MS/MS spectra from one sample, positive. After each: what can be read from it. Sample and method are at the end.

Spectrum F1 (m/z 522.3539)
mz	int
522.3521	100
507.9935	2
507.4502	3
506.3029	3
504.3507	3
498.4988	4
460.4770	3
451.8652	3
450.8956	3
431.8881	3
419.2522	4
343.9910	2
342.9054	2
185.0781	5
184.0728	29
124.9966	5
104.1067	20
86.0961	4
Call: [M+H]+ of LPC 18:1, C26H52NO7P (rule-based lipid annotation). Double-bond position and branching are not determined. RT = 281 s.
Peak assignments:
- 522.3521: precursor
- 419.2522: C21H40O6P+ loss of C5H13NO
- 184.0728: C5H15NO4P+
- 104.1067: C5H14NO+
- 86.0961: C5H12N+

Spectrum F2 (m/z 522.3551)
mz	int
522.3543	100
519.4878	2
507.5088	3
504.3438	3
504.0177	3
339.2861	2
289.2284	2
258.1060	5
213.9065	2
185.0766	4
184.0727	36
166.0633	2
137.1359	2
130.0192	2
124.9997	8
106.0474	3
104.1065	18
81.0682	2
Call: [M+H]+ of LPC 18:1, C26H52NO7P (rule-based lipid annotation). RT = 283 s.
Peak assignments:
- 522.3543: precursor
- 504.3438: C26H51NO6P+ loss of H2O
- 184.0727: C5H15NO4P+
- 166.0633: C5H13NO3P+
- 124.9997: C2H6O4P+
- 104.1065: C5H14NO+

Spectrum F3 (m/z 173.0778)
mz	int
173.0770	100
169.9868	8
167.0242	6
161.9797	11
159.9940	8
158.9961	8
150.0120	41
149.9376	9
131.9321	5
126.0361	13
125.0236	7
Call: No confident match or formula. RT = 302 s

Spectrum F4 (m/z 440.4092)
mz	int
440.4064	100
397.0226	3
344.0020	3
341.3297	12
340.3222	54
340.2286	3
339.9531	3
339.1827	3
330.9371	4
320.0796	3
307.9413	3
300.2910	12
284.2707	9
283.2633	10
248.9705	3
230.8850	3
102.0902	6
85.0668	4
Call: C27H54NO3+; most likely C27H53NO3 as [M+H]+. No structure assigned. Class: Fatty Acyls. RT = 329 s.
Peak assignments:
- 440.4064: precursor
- 340.3222: C21H42NO2+ loss of C6H12O
- 300.2910: C18H38NO2+ loss of C9H16O
- 283.2633: C18H35O2+ loss of C9H19NO
- 102.0902: C5H12NO+
Chance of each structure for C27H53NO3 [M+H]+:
- CCCCCCCCCCCCCCCC(=O)OCCN1C(C)(C)CC(O)CC1(C)C (in silico) 21%
- something else 79%

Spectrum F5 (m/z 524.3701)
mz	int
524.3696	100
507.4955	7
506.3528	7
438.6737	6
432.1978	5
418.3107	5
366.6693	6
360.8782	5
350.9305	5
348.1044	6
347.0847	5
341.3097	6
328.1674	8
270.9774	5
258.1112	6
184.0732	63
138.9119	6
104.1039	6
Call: Ion formula C26H55NO7P+; adduct and structure open. RT = 329 s.
Peak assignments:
- 524.3696: precursor
- 418.3107: C22H45NO4P+ loss of C4H10O3
- 184.0732: C5H15NO4P+

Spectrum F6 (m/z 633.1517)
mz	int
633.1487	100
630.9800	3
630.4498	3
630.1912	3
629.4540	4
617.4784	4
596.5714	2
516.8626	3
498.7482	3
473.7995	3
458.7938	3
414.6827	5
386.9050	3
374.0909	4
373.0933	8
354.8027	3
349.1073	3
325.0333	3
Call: Unknown. RT = 555 s

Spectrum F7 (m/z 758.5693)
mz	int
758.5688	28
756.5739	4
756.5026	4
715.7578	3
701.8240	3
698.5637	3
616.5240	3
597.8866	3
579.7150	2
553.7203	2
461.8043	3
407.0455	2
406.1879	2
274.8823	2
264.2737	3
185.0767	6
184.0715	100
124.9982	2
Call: Level 3: PC 34:2 | C42H80NO8P | [M+H]+. RT = 575 s

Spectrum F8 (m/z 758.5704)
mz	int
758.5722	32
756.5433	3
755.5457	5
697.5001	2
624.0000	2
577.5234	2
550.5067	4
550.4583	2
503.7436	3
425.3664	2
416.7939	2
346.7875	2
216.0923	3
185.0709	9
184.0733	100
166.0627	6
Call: phosphatidylcholine; PC 34:2; C42H80NO8P; [M+H]+. RT = 580 s.
Peak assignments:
- 758.5722: precursor
- 184.0733: C5H15NO4P+
- 166.0627: C5H13NO3P+

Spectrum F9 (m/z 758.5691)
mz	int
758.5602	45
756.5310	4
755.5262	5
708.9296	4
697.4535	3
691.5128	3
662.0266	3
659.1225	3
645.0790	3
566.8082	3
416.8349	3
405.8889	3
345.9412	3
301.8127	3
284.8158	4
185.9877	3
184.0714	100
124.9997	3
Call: Lipid: PC 34:2 (C42H80NO8P, [M+H]+). Only the total of carbons and double bonds is known. RT = 580 s

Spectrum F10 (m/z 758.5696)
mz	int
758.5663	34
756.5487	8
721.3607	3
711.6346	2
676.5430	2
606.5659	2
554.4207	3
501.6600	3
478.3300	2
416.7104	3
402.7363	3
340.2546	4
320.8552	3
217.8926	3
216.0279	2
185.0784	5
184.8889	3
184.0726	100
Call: Level 3: PC 34:2 | C42H80NO8P | [M+H]+. RT = 587 s.
Peak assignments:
- 758.5663: precursor
- 184.0726: C5H15NO4P+

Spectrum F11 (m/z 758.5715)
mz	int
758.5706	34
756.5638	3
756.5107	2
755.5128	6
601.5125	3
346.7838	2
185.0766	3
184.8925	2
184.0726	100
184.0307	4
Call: phosphatidylcholine; PC 34:2; C42H80NO8P; [M+H]+. RT = 587 s.
Peak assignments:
- 758.5706: precursor
- 184.0726: C5H15NO4P+

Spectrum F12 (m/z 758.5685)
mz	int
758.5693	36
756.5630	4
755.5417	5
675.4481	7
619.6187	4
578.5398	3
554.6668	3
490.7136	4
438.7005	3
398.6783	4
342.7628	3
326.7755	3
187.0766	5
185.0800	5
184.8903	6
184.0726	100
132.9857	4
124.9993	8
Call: Fragments are those of a phosphatidylcholine. Mass fits PC 34:2, C42H80NO8P, as [M+H]+. RT = 621 s.
Peak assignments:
- 758.5693: precursor
- 187.0766: C12H11O2+
- 185.0800: C9H13O4+
- 184.0726: C5H15NO4P+
- 124.9993: C2H6O4P+

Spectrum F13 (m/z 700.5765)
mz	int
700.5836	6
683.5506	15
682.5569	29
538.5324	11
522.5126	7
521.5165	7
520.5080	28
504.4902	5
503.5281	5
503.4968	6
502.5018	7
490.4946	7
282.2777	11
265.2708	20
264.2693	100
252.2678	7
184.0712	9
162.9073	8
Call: Head-group and chain ions give hexosylceramide: HexCer 18:1;O2/16:0, C40H77NO8, [M+H]+. RT = 646 s.
Peak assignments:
- 683.5506: C40H75O8+ loss of NH3
- 682.5569: C40H76NO7+ loss of H2O
- 538.5324: C38H68N+ loss of C2H10O8
- 520.5080: C34H66NO2+ loss of C6H12O6
- 502.5018: C34H64NO+ loss of C6H14O7
- 490.4946: C33H64NO+
- 282.2777: C18H36NO+
- 264.2693: C18H34N+
- 252.2678: C17H34N+

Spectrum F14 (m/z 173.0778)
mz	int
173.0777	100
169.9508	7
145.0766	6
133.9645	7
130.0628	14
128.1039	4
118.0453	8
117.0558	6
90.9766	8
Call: Unknown. RT = 761 s

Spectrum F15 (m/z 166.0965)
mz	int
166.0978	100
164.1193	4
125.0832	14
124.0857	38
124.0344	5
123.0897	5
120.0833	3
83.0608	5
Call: C8H12N3O+; most likely C8H11N3O as [M+H]+. No structure assigned. RT = 781 s.
Peak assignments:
- 166.0978: precursor
- 124.0857: C6H10N3+ loss of C2H2O
- 83.0608: C4H7N2+ loss of C4H5NO

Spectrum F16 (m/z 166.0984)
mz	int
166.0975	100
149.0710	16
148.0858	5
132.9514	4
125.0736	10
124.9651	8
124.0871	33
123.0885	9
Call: Ion formula C8H12N3O+; adduct and structure open. RT = 814 s.
Peak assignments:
- 166.0975: precursor
- 149.0710: C8H9N2O+ loss of NH3
- 148.0858: C8H10N3+ loss of H2O
- 124.0871: C6H10N3+ loss of C2H2O

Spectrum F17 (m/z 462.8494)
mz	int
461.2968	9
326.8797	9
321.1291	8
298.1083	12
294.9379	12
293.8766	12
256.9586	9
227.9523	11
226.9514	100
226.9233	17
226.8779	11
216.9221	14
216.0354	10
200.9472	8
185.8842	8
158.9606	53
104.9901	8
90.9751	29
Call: Not annotated. RT = 870 s

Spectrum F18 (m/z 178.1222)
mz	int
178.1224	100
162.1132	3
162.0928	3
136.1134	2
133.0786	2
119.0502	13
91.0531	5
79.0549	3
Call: C11H16NO+; most likely C11H15NO as [M+H]+. No structure assigned. RT = 880 s.
Peak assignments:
- 178.1224: precursor
- 136.1134: C9H14N+ loss of C2H2O
- 119.0502: C8H7O+ loss of C3H9N
- 91.0531: C7H7+ loss of C4H9NO
- 79.0549: C6H7+ loss of C5H9NO

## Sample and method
Species: Mus musculus
Acquired on: Bruker impact HD (Q-TOF)
Preparation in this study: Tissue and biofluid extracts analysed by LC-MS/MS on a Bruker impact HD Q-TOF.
Sample metadata: time: embryonic day 17.5
Dataset: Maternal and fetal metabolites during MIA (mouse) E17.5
